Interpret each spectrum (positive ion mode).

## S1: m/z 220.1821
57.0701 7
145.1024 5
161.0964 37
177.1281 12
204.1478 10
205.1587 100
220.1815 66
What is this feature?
No confident match or formula. Retention 1382 s. Energy setting: 40.

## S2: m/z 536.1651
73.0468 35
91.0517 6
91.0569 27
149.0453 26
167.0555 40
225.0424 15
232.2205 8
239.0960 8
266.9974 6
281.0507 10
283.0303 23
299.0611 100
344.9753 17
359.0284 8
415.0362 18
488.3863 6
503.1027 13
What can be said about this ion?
Unknown. Retention 1384 s. Energy setting: 40.

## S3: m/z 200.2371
57.0701 13 <C4H9+>
60.0446 7
69.0697 6 <C5H9+>
70.0729 5
71.0853 8 <C5H11+>
200.2371 100 <C13H30N+ precursor>
What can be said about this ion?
Composition C13H30N+; not identified further. Likely class: Organonitrogen compounds. Retention 1388 s. Energy setting: 40.

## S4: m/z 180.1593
56.9035 39
66.0383 41
80.0601 41
82.0014 42
87.9336 42
89.0597 100 <C4H9O2+ (loss of C4H13NO)>
101.0965 44 <C6H13O+ (loss of C2H9NO2)>
107.0703 98 <C4H11O3+ (loss of C4H11N)>
109.1011 55 <C8H13+ (loss of H9NO3)>
134.0963 50
152.1070 67
163.1327 55 <C8H19O3+ (loss of NH3)>
Annotation?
Composition C8H22NO3+; not identified further. Retention 1402 s. Energy setting: 40.

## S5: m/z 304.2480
69.0699 88 <C5H9+>
91.0545 29 <C7H7+>
104.9924 17
111.1169 100 <C8H15+>
199.1688 24 <C12H23O2+>
245.9489 19
Identity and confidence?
Composition C16H34NO4+; not identified further. Retention 1420 s. Energy setting: 40.

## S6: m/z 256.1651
65.0387 15 <C5H5+>
89.0599 29
105.0330 14 <C7H5O+>
127.0676 18
149.9008 15
165.1384 21 <C10H17N2+ (loss of C2H5NO3)>
193.1333 89 <C11H17N2O+ (loss of CH5NO2)>
239.1382 100 <C12H19N2O3+ (loss of NH3)>
Identity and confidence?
Likely formula C12H18N2O3 ([M+NH4]+, ion C12H22N3O3+). Retention 1444 s. Energy setting: 40.

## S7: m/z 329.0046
98.9840 100 <H4O4P+>
174.9924 17
176.9893 8
What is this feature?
Level 4: C6H10N4O8P2 | [M+H]+. Retention 1452 s. Energy setting: 40.

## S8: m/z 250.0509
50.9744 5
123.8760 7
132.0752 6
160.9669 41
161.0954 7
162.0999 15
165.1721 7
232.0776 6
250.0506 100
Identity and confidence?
No confident match or formula. Retention 1454 s. Energy setting: 40.

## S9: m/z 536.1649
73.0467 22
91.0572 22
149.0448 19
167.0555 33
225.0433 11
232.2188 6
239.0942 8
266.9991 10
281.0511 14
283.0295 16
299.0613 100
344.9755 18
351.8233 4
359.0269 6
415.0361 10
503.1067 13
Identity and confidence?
Not annotated. Retention 1490 s. Energy setting: 40.

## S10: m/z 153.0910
55.0543 24 <C4H7+ (loss of C5H6O2)>
69.0697 41 <C5H9+ (loss of C4H4O2)>
71.0492 24 <C4H7O+ (loss of C5H6O)>
81.0696 25 <C6H9+ (loss of C3H4O2)>
91.0540 21 <C7H7+ (loss of C2H6O2)>
93.0698 74 <C7H9+ (loss of C2H4O2)>
95.0494 47 <C6H7O+ (loss of C3H6O)>
95.0858 24 <C7H11+ (loss of C2H2O2)>
97.0650 33 <C6H9O+ (loss of C3H4O)>
107.0854 77 <C8H11+ (loss of CH2O2)>
109.0648 23 <C7H9O+ (loss of C2H4O)>
109.1010 41 <C8H13+ (loss of CO2)>
110.0713 25
111.0437 23 <C6H7O2+ (loss of C3H6)>
111.0796 47 <C7H11O+ (loss of C2H2O)>
121.8332 18
125.0965 33 <C8H13O+ (loss of CO)>
135.0804 41 <C9H11O+ (loss of H2O)>
135.1166 33
153.0914 100 <C9H13O2+ precursor>
Best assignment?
Composition C9H13O2+; not identified further. Retention 1529 s. Energy setting: 40.

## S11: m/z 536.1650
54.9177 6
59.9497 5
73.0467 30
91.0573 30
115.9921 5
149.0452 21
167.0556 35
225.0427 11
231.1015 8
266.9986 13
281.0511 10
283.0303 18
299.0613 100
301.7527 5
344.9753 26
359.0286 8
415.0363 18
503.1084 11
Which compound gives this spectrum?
No annotation. Retention 1533 s. Energy setting: 40.

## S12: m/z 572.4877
67.9609 17
158.1624 21
282.1472 18
286.8349 19
304.2997 28 <C21H38N+>
383.3145 100 <C23H43O4+>
474.8448 21
501.6859 18
What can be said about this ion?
Composition C33H66NO6+; not identified further. Retention 1539 s. Energy setting: 40.

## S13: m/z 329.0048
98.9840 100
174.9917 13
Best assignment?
No confident match or formula. Retention 1547 s. Energy setting: 40.

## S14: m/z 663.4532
57.0701 32
147.1167 7
251.0464 11
327.0773 82 <C18H16O4P+>
383.1405 55 <C22H24O4P+>
439.2008 70
495.2653 59 <C30H40O4P+>
507.2609 6
551.3281 79 <C34H48O4P+>
552.5912 7
607.3901 100 <C38H56O4P+ (loss of C4H8)>
663.4526 35 <C42H64O4P+ precursor>
Identity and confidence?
Tentative: Tris(2,4-di-tert-butylphenyl)phosphate (C42H63O4P, [M+H]+), CC(C)(C)c1ccc(OP(=O)(Oc2ccc(C(C)(C)C)cc2C(C)(C)C)Oc2ccc(C(C)(C)C)cc2C(C)(C)C)c(C(C)(C)C)c1, or a close isomer. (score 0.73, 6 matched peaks). Retention 1555 s. Energy setting: 40.

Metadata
Instrument: Thermo Q Exactive HF-X Orbitrap
Sample metadata: run type: pooled QC; method: data-dependent MS/MS, positive mode; material: Brain; chromatography: HILIC; SeQuant ZIC- pHILIC (150 x 2.1mm,5um)
Title: Balancing brain metabolic states during sickness and recovery sleep
